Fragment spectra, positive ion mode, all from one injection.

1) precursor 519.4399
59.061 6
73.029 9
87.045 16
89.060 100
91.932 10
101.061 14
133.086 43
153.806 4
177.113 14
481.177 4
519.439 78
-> Ion C31H60NaO4+, likely [M+Na]+ of C31H60O4; structure open. Likely class: Fatty Acyls. This ion alone may not settle the call. tR 1.5 min.

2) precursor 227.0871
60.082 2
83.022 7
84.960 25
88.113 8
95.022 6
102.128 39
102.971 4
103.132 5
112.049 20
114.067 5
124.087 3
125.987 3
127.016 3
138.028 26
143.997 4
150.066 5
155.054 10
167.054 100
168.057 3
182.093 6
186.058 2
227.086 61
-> Ion C5H12N6NaO3+, likely [M+Na]+ of C5H12N6O3; structure open. tR 1.6 min.
Ranked candidates for C5H12N6O3 [M+Na]+: 0.41 Dimethylene triurea, NC(=O)NCNC(=O)NCNC(N)=O; 0.59 none of these

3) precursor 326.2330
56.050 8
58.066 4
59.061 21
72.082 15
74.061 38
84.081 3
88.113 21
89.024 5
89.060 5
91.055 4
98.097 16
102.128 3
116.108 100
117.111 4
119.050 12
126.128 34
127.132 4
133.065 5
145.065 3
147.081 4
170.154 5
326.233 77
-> Formula C18H31NO4, ion [M+H]+. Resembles Bisoprolol (CC(C)NCC(O)COc1ccc(COCCOC(C)C)cc1) but not peak for peak; possibly an isomer. Compound class: Benzene and substituted derivatives. tR 1.8 min.

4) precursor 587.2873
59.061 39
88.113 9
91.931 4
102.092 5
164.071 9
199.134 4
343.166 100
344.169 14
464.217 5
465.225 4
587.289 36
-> Ion C33H39N4O6+, likely [M+H]+ of C33H38N4O6; structure open. Likely class: Tetrapyrroles and derivatives. tR 1.8 min.
Ranked candidates for C33H38N4O6 [M+H]+: 0.13 C=CC1=C(C)C(Cc2[nH]c(C=C3N=C(CC4NC(=O)C(C)=C4C=C)C(C)=C3CCC(=O)O)c(CCC(=O)O)c2C)NC1=O (in silico); 0.87 none of these

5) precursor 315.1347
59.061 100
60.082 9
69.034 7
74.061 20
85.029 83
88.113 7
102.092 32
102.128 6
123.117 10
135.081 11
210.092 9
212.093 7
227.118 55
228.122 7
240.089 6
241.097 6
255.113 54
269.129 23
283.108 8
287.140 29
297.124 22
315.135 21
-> Ion formula C17H19N2O4+; adduct and structure open. tR 1.8 min.

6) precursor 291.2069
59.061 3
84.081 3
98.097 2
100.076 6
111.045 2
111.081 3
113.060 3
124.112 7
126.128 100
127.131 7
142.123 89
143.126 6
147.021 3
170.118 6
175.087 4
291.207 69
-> Ion C17H27N2O2+, likely [M+H]+ of C17H26N2O2; structure open. tR 1.9 min.

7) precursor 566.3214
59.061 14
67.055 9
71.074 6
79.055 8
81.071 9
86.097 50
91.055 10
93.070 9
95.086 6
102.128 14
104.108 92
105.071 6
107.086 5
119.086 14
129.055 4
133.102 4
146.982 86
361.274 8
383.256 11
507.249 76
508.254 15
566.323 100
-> Ion formula C28H50NNaO7P+; adduct and structure open. Likely class: Glycerophospholipids. tR 3.1 min.

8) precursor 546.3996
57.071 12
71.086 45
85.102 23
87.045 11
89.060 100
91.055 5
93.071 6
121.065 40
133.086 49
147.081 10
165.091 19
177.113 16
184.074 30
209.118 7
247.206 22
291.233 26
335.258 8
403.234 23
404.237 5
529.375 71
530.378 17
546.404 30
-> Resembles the [M+NH4]+ spectrum of Nonoxynol-9 (CCCCCCCCCc1ccc(OCCOCCOCCOCCOCCOCCOCCOCCOCCO)cc1, m/z 634.4525); the precursor differs by -C4H8O2. Likely C29H52O8, observed as [M+NH4]+. The scaffold is a hypothesis. tR 3.3 min.

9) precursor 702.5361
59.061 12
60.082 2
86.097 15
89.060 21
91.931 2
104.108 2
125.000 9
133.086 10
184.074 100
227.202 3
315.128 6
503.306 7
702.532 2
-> Tentative composition C39H77NO7P+. tR 4.0 min.

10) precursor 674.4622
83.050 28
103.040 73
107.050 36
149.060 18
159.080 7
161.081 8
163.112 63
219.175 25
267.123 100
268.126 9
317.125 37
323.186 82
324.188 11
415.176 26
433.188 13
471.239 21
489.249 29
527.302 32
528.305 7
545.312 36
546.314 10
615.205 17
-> Ion C39H64NO8+, likely [M+NH4]+ of C39H60O8; structure open. tR 4.2 min.
Ranked candidates for C39H60O8 [M+NH4]+: 0.48 CC(C)(C)c1cc(CCC(=O)OCC(CO)(CO)COC(=O)CCc2cc(C(C)(C)C)c(O)c(C(C)(C)C)c2)cc(C(C)(C)C)c1O; 0.52 none of these

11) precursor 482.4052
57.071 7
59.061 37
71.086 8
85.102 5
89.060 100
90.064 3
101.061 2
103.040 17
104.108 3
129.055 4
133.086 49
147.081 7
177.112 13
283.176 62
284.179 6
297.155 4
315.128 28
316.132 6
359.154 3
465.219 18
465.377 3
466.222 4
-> Ion C25H56NO7+, likely [M+NH4]+ of C25H52O7; structure open. Likely class: Organooxygen compounds. tR 4.3 min.
Ranked candidates for C25H52O7 [M+NH4]+: 0.50 CCCCCCCCCCCCCOCCOCCOCCOCCOCCOCCO; 0.50 none of these

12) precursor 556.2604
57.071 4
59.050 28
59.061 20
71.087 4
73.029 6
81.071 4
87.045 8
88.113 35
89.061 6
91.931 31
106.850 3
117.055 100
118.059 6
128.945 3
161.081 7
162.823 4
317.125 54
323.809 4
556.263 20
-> Ion formula C23H42NO14+; adduct and structure open. Likely class: Carboxylic acids and derivatives. tR 4.4 min.

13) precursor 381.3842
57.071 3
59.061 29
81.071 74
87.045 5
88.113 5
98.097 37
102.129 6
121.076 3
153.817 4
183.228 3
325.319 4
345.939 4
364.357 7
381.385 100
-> Ion C24H49N2O+, likely [M+H]+ of C24H48N2O; structure open. tR 5.3 min.

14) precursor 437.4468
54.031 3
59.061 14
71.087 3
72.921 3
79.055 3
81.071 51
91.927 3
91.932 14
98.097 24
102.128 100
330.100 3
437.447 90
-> Ion C28H57N2O+, likely [M+H]+ of C28H56N2O; structure open. tR 8.5 min.

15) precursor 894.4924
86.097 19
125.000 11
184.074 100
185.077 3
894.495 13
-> Unknown. tR 11.1 min.

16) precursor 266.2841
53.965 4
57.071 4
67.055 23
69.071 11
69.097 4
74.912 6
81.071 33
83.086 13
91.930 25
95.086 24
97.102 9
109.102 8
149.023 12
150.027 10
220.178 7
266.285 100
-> Ion formula C18H36N+; adduct and structure open. tR 11.7 min.

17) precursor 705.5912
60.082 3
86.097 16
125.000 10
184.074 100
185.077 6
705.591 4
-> Fragments are those of a sphingomyelin. Mass fits SM 34:0;O2, C39H81N2O6P, as [M+H]+. tR 12.6 min.

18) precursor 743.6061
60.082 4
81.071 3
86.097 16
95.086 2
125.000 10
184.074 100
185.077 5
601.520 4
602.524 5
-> SM 37:2;O2, C42H83N2O6P, [M+H]+; sphingomyelin by its class-specific fragments. tR 12.7 min.

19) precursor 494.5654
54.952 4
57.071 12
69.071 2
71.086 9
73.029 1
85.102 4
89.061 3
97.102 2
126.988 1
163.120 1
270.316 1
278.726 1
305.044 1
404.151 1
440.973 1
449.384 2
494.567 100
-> Ion formula C34H72N+; adduct and structure open. Likely class: Organonitrogen compounds. tR 13.1 min.

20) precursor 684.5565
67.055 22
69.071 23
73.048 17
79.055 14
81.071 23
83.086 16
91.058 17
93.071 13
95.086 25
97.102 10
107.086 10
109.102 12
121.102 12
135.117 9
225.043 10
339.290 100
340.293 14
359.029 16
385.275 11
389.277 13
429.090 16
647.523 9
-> Lipid: DG 18:1_22:6 (C43H70O5, [M+NH4]+). tR 13.2 min.

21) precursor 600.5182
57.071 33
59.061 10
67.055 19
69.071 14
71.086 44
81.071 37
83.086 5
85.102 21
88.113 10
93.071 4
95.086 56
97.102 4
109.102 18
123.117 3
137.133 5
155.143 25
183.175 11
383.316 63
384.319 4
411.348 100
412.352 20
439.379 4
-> Ion formula C35H70NO6+; adduct and structure open. Likely class: Glycerolipids. tR 13.5 min.

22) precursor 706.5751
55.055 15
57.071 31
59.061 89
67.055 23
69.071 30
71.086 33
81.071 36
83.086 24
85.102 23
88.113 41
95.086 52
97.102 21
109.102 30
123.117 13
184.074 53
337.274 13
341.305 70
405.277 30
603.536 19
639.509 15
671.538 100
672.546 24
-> Level 3: PC O-31:0 | C39H80NO7P | [M+H]+. tR 13.6 min.

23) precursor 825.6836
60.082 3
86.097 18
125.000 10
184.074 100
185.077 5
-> Ion formula C48H94N2O6P+; adduct and structure open. tR 13.8 min.

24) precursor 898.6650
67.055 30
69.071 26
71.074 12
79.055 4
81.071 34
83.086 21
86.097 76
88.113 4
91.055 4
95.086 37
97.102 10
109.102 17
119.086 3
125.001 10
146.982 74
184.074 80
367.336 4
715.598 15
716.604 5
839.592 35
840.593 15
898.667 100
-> Ion formula C52H94NNaO7P+; adduct and structure open. Likely class: Glycerophospholipids. This ion alone may not settle the call. tR 13.9 min.

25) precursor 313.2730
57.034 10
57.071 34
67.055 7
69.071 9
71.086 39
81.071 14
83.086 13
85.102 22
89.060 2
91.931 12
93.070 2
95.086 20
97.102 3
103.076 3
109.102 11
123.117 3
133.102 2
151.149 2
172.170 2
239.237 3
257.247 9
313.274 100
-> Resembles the [M+H-H2O]+ spectrum of MG 14:0 (m/z 285.2424); the precursor differs by +C2H4. That gives C19H37O3+. Probably C2H4 more (chain two carbons longer, or two methyls); the site is not known. tR 13.9 min.

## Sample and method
Species: Homo sapiens
Mass spectrometer: Q-Exactive
Preparation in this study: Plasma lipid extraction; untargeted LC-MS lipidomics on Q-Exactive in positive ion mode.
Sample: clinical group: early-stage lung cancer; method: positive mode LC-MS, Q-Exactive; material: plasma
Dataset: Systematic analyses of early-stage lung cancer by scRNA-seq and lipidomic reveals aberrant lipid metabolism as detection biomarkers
